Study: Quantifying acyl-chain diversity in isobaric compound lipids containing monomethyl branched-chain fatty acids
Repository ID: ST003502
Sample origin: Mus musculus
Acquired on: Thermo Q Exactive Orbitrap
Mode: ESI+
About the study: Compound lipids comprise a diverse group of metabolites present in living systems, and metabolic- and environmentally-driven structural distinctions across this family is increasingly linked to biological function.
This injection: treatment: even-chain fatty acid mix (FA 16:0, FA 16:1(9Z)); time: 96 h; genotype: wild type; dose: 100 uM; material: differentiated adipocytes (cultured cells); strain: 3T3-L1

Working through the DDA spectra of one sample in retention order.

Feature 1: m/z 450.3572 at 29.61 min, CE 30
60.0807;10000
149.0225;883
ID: Tentative composition C27H48NO4+.

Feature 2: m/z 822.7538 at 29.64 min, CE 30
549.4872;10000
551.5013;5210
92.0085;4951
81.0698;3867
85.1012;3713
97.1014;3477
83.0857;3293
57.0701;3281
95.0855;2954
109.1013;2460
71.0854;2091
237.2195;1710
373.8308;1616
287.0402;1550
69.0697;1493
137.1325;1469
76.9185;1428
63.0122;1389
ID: Assigned ions: 551.5013 C35H67O4+, 549.4872 C35H65O4+, 81.0698 C6H9+. triacylglycerol; TG 48:1; C51H96O6; [M+NH4]+. Sum composition; the individual chains are not resolved.

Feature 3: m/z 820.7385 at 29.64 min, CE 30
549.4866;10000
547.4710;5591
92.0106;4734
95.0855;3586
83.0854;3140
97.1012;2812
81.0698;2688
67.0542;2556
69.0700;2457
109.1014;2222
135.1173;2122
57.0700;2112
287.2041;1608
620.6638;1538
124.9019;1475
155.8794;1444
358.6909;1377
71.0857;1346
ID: Peaks explained: 549.4866 C35H65O4+, 547.4710 C35H63O4+. Level 3: TG 48:2 | C51H94O6 | [M+NH4]+. Only the total of carbons and double bonds is known.

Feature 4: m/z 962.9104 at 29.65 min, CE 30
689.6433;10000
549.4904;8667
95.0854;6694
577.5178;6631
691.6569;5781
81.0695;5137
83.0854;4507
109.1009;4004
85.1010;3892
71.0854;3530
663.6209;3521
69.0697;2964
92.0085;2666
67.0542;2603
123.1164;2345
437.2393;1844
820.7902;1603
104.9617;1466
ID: Tentative composition C61H120NO6+.

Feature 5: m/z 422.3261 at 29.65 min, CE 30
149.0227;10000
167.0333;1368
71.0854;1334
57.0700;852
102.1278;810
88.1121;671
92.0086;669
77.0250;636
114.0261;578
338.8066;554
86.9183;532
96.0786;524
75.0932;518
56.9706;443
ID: Fragments: 167.0333 C8H7O4+, 149.0227 C8H5O3+, 71.0854 C5H11+, 57.0700 C4H9+. Ion C25H44NO4+, likely [M+NH4]+ of C25H40O4; structure open.

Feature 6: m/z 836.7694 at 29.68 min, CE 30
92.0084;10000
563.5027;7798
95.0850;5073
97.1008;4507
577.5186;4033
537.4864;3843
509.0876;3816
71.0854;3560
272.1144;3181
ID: Main product ions: 563.5027 C36H67O4+, 97.1008 C7H13+, 95.0850 C7H11+. Level 3: TG 49:1 | C52H98O6 | [M+NH4]+.

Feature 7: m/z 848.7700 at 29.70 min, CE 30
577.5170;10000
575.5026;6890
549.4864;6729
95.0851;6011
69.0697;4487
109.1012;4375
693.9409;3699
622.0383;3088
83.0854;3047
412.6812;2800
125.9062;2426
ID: Assigned ions: 577.5170 C37H69O4+, 575.5026 C37H67O4+. triacylglycerol; TG 50:2; C53H98O6; [M+NH4]+.

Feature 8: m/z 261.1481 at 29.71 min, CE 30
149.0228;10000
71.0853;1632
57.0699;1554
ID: The ion is C16H21O3+.

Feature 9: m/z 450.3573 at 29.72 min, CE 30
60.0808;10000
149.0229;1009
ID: The ion is C27H48NO4+.

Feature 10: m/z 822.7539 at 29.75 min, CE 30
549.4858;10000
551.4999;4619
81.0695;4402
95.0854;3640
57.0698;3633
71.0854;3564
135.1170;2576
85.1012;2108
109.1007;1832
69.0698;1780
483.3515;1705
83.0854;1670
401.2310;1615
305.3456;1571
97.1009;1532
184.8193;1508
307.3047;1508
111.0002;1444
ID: Assigned ions: 551.4999 C35H67O4+, 549.4858 C35H65O4+, 95.0854 C7H11+, 81.0695 C6H9+. [M+NH4]+ of TG 48:1, C51H96O6 (rule-based lipid annotation).

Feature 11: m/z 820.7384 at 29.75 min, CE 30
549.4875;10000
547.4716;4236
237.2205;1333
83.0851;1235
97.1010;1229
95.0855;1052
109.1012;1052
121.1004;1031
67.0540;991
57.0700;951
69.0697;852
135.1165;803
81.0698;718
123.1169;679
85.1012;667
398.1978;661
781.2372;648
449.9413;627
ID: Level 3: TG 48:2 | C51H94O6 | [M+NH4]+.

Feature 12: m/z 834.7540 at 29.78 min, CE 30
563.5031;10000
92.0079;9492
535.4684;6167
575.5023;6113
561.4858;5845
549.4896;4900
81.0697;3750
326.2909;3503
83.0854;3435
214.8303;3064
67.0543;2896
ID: Fragments: 575.5023 C37H67O4+, 563.5031 C36H67O4+, 561.4858 C36H65O4+, 83.0854 C6H11+, 81.0697 C6H9+, 67.0543 C5H7+. triacylglycerol; TG 49:2; C52H96O6; [M+NH4]+. Only the total of carbons and double bonds is known.

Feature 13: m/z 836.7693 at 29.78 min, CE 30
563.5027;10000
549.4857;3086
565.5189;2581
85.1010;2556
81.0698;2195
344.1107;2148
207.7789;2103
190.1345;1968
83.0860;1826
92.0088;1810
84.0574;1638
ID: The ion is C52H102NO6+. Class: Glycerolipids.

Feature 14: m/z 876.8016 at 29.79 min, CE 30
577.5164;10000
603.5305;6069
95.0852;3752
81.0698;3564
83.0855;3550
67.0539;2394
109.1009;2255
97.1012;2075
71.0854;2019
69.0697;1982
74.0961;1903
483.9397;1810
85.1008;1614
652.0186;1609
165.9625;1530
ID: Assigned ions: 577.5164 C37H69O4+, 109.1009 C8H13+, 95.0852 C7H11+, 83.0855 C6H11+, 81.0698 C6H9+, 67.0539 C5H7+. The ion is C55H106NO6+.

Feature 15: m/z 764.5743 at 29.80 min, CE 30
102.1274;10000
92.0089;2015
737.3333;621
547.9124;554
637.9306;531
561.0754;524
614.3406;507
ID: Unknown.

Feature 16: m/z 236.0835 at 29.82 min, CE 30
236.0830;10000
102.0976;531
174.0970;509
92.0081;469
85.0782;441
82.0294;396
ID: Not annotated.

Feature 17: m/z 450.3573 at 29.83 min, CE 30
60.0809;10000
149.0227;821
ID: The ion is C27H48NO4+.

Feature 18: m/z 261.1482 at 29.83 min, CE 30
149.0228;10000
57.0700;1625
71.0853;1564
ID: Fragments: 149.0228 C8H5O3+, 57.0700 C4H9+. The ion is C16H21O3+. Class: Benzene and substituted derivatives.

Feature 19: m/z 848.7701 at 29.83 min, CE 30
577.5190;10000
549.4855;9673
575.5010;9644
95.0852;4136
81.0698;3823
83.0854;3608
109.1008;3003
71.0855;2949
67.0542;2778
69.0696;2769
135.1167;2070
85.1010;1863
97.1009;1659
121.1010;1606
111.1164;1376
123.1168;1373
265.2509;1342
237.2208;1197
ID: Level 3: TG 50:2 | C53H98O6 | [M+NH4]+.

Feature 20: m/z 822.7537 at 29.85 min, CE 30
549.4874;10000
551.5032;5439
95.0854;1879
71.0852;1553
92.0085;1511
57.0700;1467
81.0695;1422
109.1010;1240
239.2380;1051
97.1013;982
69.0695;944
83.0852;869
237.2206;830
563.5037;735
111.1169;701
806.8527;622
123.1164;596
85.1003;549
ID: Assigned ions: 551.5032 C35H67O4+, 549.4874 C35H65O4+. triacylglycerol; TG 48:1; C51H96O6; [M+NH4]+.
